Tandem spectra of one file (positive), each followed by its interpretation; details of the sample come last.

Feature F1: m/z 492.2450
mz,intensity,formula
144.078,8,
146.058,8,
159.094,9,
159.112,43,C7H15N2O2+
160.115,8,
171.075,8,
186.114,9,
187.106,20,
188.071,50,C11H10NO2+
189.075,12,
205.097,20,C11H13N2O2+
215.137,15,
244.134,8,C15H18NO2+
245.088,11,C8H13N4O5+
260.161,8,
263.141,22,
279.134,13,C14H19N2O4+
288.155,44,C12H22N3O5+
306.145,100,
307.150,22,
474.236,15,C23H32N5O6+ (H2O lost)
492.246,26,C23H34N5O7+ (precursor)
ID: C23H34N5O7+; most likely C23H33N5O7 as [M+H]+. No structure assigned. Eluted at 3.5 min.
Chance of each structure for C23H33N5O7 [M+H]+: CC(C)C(NC(=O)C(N)CO)C(=O)NC(C(=O)NC(Cc1c[nH]c2ccccc12)C(=O)O)C(C)O (in silico) (18%) | something else (82%)

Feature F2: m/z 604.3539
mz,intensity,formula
99.042,7,
111.044,6,C6H7O2+
125.061,3,
133.086,12,C6H13O3+
155.071,6,C8H11O3+
177.110,5,
198.125,2,
199.099,3,
221.138,2,
243.122,3,
261.135,3,
287.147,3,
305.160,4,
349.184,3,
437.235,3,
481.262,2,
499.280,4,
500.274,2,
587.326,100,C26H51O14+ (NH3 lost)
588.329,26,
589.333,9,
604.355,75,C26H54NO14+ (precursor)
ID: C26H54NO14+; most likely C26H50O14 as [M+NH4]+. No structure assigned. Eluted at 3.6 min.

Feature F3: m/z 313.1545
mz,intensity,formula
103.053,22,C8H7+
107.049,6,
120.081,100,C8H10N+ (C10H11NO3 lost)
121.084,12,
124.079,3,
129.101,3,
132.101,5,
133.087,3,
143.121,5,
146.119,5,
149.063,5,
157.133,9,
166.087,21,C9H12NO2+ (C9H9NO lost)
167.089,4,
171.115,3,
173.129,4,
176.080,5,
177.109,8,
267.148,6,C17H19N2O+ (CH2O2 lost)
269.114,4,
294.108,4,
313.154,24,C18H21N2O3+ (precursor)
ID: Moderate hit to Phe-Phe, NC(Cc1ccccc1)C(O)=NC(Cc1ccccc1)C(=O)O; C18H20N2O3 as [M+H]+. The formula is firmer than the structure. Belongs to Carboxylic acids and derivatives. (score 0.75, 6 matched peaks). Eluted at 3.6 min.

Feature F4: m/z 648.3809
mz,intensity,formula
99.045,7,C5H7O2+
111.044,6,C6H7O2+
125.059,4,C7H9O2+
129.054,3,
131.069,4,C6H11O3+
133.086,18,C6H13O3+
137.059,3,
155.071,12,C8H11O3+
173.083,3,
177.113,5,C8H17O4+
178.116,3,
195.122,3,
199.096,3,C10H15O4+
221.138,3,
305.156,5,
331.176,3,
349.185,4,C16H29O8+
631.354,84,C28H55O15+ (NH3 lost)
632.355,28,
633.359,7,
634.361,3,
648.381,100,C28H58NO15+ (precursor)
ID: C28H58NO15+; most likely C28H54O15 as [M+NH4]+. No structure assigned. Eluted at 3.7 min.
Chance of each structure for C28H54O15 [M+NH4]+: OCCOCCOCCOCCOCCOCCOC1COC2C(OCCOCCOCCOCCOCCO)COC12 (in silico) (8%) | O=C(O)CCCCC(=O)OCCOCCOCCOCCOCCOCCOCCOCCOCCOCCOCCO (5%) | something else (87%)

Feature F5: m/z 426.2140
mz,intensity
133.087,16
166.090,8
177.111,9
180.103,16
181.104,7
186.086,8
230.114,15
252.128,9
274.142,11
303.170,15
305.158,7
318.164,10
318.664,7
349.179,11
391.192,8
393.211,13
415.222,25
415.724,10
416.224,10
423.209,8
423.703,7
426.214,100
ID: Unknown. Eluted at 3.9 min.

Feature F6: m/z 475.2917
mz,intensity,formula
120.081,14,C8H10N+
129.099,3,
133.087,7,
157.075,3,
159.093,3,
166.085,3,
168.107,3,
177.110,5,
180.102,2,
199.128,2,
201.121,4,
217.154,3,
219.148,9,C13H19N2O+
229.116,3,
229.154,100,C11H21N2O3+
230.155,10,
245.184,3,
247.145,5,C14H19N2O2+
312.223,4,
344.196,3,
376.217,4,
475.290,3,C25H39N4O5+ (precursor)
ID: C25H39N4O5+; most likely C25H38N4O5 as [M+H]+. No structure assigned. Eluted at 4.0 min.
Chance of each structure for C25H38N4O5 [M+H]+: CCC(C)C(NC(=O)C1CCCN1C(=O)C(Cc1ccccc1)NC(=O)C(N)C(C)C)C(=O)O (in silico) (12%) | CC(C)CC(NC(=O)C1CCCN1C(=O)C(Cc1ccccc1)NC(=O)C(N)C(C)C)C(=O)O (in silico) (5%) | something else (83%)

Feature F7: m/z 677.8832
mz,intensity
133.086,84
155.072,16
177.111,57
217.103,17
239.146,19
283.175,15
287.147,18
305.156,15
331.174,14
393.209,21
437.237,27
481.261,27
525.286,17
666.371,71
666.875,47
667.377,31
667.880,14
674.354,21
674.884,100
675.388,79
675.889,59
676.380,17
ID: Unknown. Eluted at 4.1 min.

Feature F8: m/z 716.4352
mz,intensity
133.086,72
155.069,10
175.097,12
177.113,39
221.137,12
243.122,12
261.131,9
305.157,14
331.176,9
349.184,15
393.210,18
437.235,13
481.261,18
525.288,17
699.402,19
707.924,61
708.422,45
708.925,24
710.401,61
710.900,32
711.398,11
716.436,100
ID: No annotation. Eluted at 4.1 min.

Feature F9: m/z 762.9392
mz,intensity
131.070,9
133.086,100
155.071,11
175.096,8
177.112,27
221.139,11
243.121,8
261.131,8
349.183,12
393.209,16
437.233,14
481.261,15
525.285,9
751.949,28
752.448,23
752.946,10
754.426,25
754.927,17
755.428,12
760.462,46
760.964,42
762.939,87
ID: No annotation. Eluted at 4.1 min.

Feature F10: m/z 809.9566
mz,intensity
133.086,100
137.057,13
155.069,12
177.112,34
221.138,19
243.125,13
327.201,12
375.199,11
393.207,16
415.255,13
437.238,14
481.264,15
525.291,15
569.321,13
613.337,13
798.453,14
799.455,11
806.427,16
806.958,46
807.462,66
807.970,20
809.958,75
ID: Not annotated. Eluted at 4.2 min.

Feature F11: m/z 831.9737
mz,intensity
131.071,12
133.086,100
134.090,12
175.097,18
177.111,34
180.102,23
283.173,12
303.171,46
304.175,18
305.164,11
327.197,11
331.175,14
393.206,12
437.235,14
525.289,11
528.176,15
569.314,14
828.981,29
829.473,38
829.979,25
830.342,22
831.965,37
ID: No annotation. Eluted at 4.2 min.

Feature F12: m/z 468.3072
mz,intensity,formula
93.044,1,
95.060,1,C5H7N2+
109.101,2,C8H13+
110.071,29,C5H8N3+
111.055,1,
111.074,1,
112.087,2,C5H10N3+
119.086,1,
124.076,1,
125.096,1,C8H13O+
133.101,1,
137.098,1,
155.108,1,
156.077,18,C6H10N3O2+
157.080,1,
180.102,1,
395.290,1,C22H39N2O4+ (C2H3NO2 lost)
422.302,6,C23H40N3O4+ (CH2O2 lost)
423.299,3,
424.311,1,
466.289,1,
468.308,100,C24H42N3O6+ (precursor)
ID: Ion formula C24H42N3O6+; adduct and structure open. Eluted at 4.2 min.
Chance of each structure for C24H41N3O6 [M+H]+: O=C(O)CCCCCCCCCCCCCCCC(O)C(=O)NC(Cc1cnc[nH]1)C(=O)O (in silico) (10%) | CCCCCCCCC1OOC(CCCCCCCC(=O)NC(Cc2cnc[nH]2)C(=O)O)O1 (in silico) (5%) | something else (85%)

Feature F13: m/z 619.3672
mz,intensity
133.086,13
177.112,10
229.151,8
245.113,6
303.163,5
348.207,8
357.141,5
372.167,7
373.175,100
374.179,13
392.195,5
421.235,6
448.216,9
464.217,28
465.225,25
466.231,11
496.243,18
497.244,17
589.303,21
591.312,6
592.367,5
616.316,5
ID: Unassigned. Eluted at 4.3 min.

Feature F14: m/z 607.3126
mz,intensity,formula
124.077,4,
144.075,3,
148.075,48,C9H10NO+
149.078,8,
166.086,100,C9H12NO2+
167.088,12,
180.103,22,C10H14NO2+
271.138,3,
273.159,11,C16H21N2O2+
275.138,4,C15H19N2O3+
287.136,5,
291.170,46,C16H23N2O3+
292.173,7,
303.170,15,C17H23N2O3+
305.147,12,C16H21N2O4+
341.152,3,
357.143,8,C19H21N2O5+
358.150,7,
464.223,3,
482.224,6,C26H32N3O6+ (C7H11NO lost)
605.295,5,
607.311,39,C33H43N4O7+ (precursor)
ID: C33H43N4O7+; most likely C33H42N4O7 as [M+H]+. No structure assigned. Class: Tetrapyrroles and derivatives. Eluted at 4.8 min.

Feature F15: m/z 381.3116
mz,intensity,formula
105.070,5,C8H9+
131.084,3,
135.081,10,C9H11O+
147.081,4,C10H11O+
149.097,6,C10H13O+
151.075,19,C9H11O2+
152.075,3,
163.074,15,C10H11O2+
165.090,6,C10H13O2+
166.088,3,
175.111,6,C12H15O+
177.127,3,
247.205,6,C17H27O+ (C5H14N2O2 lost)
257.190,3,
275.199,7,
292.225,5,C18H30NO2+ (C4H11NO lost)
346.274,13,C22H36NO2+ (H2O + NH3 lost)
347.278,5,
363.300,100,C22H39N2O2+ (H2O lost)
364.303,16,
365.308,4,
381.312,83,C22H41N2O3+ (precursor)
ID: Tentative composition C22H41N2O3+. Eluted at 5.1 min.

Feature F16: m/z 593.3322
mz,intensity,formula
110.072,3,
124.079,9,
164.072,5,
166.086,3,
180.102,100,C10H14NO2+
181.105,9,
301.153,11,C17H21N2O3+
302.156,4,
303.170,55,C17H23N2O3+
304.174,10,
319.102,4,C14H15N4O5+
343.168,16,C24H23O2+
344.168,13,C14H24N4O6+•
345.175,9,C14H25N4O6+
468.247,16,C26H34N3O5+ (C7H11NO lost)
469.255,4,C28H37O6+ (C5H8N4 lost)
591.310,12,
591.377,4,
593.327,14,C33H45N4O6+ (precursor)
ID: C33H45N4O6+; most likely C33H44N4O6 as [M+H]+. No structure assigned. Class: Tetrapyrroles and derivatives. Eluted at 5.5 min.
Chance of each structure for C33H44N4O6 [M+H]+: Urobilinogen, CCC1=C(C)C(Cc2[nH]c(Cc3[nH]c(CC4NC(=O)C(C)=C4CC)c(C)c3CCC(=O)O)c(CCC(=O)O)c2C)NC1=O (47%) | CCC1=C(C)C(Cc2[nH]c(Cc3[nH]c(CC4NC(=O)C(CC)=C4C)c(C)c3CCC(=O)O)c(CCC(=O)O)c2C)NC1=O (14%) | something else (39%)

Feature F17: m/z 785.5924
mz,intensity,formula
149.134,5,
161.134,6,
162.111,7,
176.157,6,
195.137,6,C12H19O2+
209.155,8,
215.175,7,
221.151,5,
229.158,6,C16H21O+
235.165,5,
243.173,5,C17H23O+
247.169,7,C16H23O2+
309.256,6,C23H33+
339.267,22,C24H35O+
355.263,11,C24H35O2+
357.279,100,C24H37O2+
358.281,18,
373.268,10,
374.278,5,
375.289,29,C24H39O3+
376.291,8,
391.284,17,C24H39O4+
ID: Ion formula C48H81O8+; adduct and structure open. Class: Steroids and steroid derivatives. Eluted at 5.6 min.
Chance of each structure for C24H40O4 [2M+H]+: ChenoDeoxyCholic acid, CC(CCC(=O)O)C1CCC2C3C(O)CC4CC(O)CCC4(C)C3CCC12C (30%) | Hyodeoxycholic acid, CC(CCC(=O)O)C1CCC2C3CC(O)C4CC(O)CCC4(C)C3CCC12C (6%) | something else (64%)

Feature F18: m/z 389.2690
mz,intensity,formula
107.084,7,
119.085,7,C9H11+
131.084,6,
133.100,6,C10H13+
145.101,24,C11H13+
147.116,34,C11H15+
157.102,10,C12H13+
159.117,12,C12H15+
171.117,7,C13H15+
199.149,16,
201.161,6,
211.150,7,
213.164,11,C16H21+ (C8H16O4 lost)
225.161,6,
325.252,53,C23H33O+ (CH2O2 + H2O lost)
326.254,14,
335.238,11,
353.248,22,C24H33O2+ (2 H2O lost)
371.258,100,C24H35O3+ (H2O lost)
372.260,33,
373.264,7,
389.271,6,C24H37O4+ (precursor)
ID: Ion formula C24H37O4+; adduct and structure open. Class: Steroids and steroid derivatives. Eluted at 5.7 min.

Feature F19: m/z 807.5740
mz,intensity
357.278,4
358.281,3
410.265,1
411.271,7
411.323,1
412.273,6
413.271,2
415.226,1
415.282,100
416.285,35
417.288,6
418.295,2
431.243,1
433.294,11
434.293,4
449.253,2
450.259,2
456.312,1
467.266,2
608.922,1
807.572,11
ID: Ion formula C48H80NaO8+; adduct and structure open. Class: Steroids and steroid derivatives. Eluted at 6.0 min.

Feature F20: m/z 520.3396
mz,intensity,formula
104.107,23,C5H14NO+
105.110,5,
125.001,20,
184.072,98,C5H15NO4P+
231.132,5,
258.106,6,
421.323,6,
502.326,6,C26H49NO6P+ (H2O lost)
520.339,100,C26H51NO7P+ (precursor)
ID: Level 3: LPC 18:2 | C26H50NO7P | [M+H]+. Double-bond position and branching are not determined. Eluted at 6.5 min.

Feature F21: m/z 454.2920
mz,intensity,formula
155.009,9,
216.065,6,
229.045,10,C6H14O7P+
282.277,12,C18H36NO+ (C3H9O6P lost)
313.273,100,C19H37O3+ (C2H8NO4P lost)
314.277,32,
315.284,4,
437.221,5,
ID: Fragments are those of a lysophosphatidylethanolamine. Mass fits LPE 16:0, C21H44NO7P, as [M+H]+. Eluted at 6.6 min.

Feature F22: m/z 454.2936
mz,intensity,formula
95.087,1,
109.101,2,
124.017,2,
135.117,1,
155.011,3,
173.023,2,
198.054,4,
216.063,3,
221.186,1,
229.043,3,
282.279,15,C18H36NO+ (C3H9O6P lost)
283.281,3,
284.286,2,
313.273,100,C19H37O3+ (C2H8NO4P lost)
314.277,18,
315.280,4,
393.239,13,C19H38O6P+ (C2H7NO lost)
394.241,3,
436.280,20,C21H43NO6P+ (H2O lost)
437.281,5,
439.355,2,
454.292,29,C21H45NO7P+ (precursor)
ID: [M+H]+ of LPE 16:0, C21H44NO7P (rule-based lipid annotation). Eluted at 6.8 min.

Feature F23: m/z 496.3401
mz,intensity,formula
98.983,2,
104.107,21,C5H14NO+
105.110,2,
109.101,1,
125.000,13,C2H6O4P+
166.063,2,
184.073,90,C5H15NO4P+
185.076,4,
186.079,1,
258.109,3,
295.223,1,
313.272,3,
314.275,1,
478.328,3,
479.332,2,
496.339,100,C24H51NO7P+ (precursor)
ID: Lipid: LPC 16:0 (C24H50NO7P, [M+H]+). Eluted at 6.9 min.

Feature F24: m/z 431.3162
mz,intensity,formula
107.085,7,C8H11+
109.100,6,C8H13+
121.102,9,C9H13+
133.101,10,C10H13+
143.084,6,C11H11+
145.102,11,C11H13+
147.116,21,C11H15+
157.101,27,C12H13+
158.105,5,
159.116,15,C12H15+
171.116,10,C13H15+
173.133,7,C13H17+
175.112,10,C12H15O+
211.148,10,C16H19+
253.195,70,C19H25+ (C8H18O4 lost)
254.199,14,
271.205,87,C19H27O+ (C8H16O3 lost)
272.209,18,
355.262,10,C24H35O2+ (C3H8O2 lost)
413.304,83,C27H41O3+ (H2O lost)
414.307,21,
431.315,100,C27H43O4+ (precursor)
ID: Ion formula C27H43O4+; adduct and structure open. Class: Steroids and steroid derivatives. Eluted at 7.2 min.

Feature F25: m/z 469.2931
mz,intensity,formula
91.054,2,
98.984,29,H4O4P+
109.099,2,
135.114,3,
155.010,100,C3H8O5P+
156.014,4,
157.017,2,
173.021,13,C3H10O6P+
221.224,3,
229.047,41,C6H14O7P+
230.050,2,
231.050,3,
297.281,4,
395.260,6,
396.261,4,
397.255,2,
469.292,21,C22H46O8P+ (precursor)
ID: [M+H]+ of LPG O-16:1, C22H45O8P. Eluted at 7.4 min.

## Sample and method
Species: Homo sapiens
Mass spectrometer: maXis
Study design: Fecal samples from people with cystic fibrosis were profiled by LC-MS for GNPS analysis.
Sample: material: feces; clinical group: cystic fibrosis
Dataset: CF Fecal study
Accession: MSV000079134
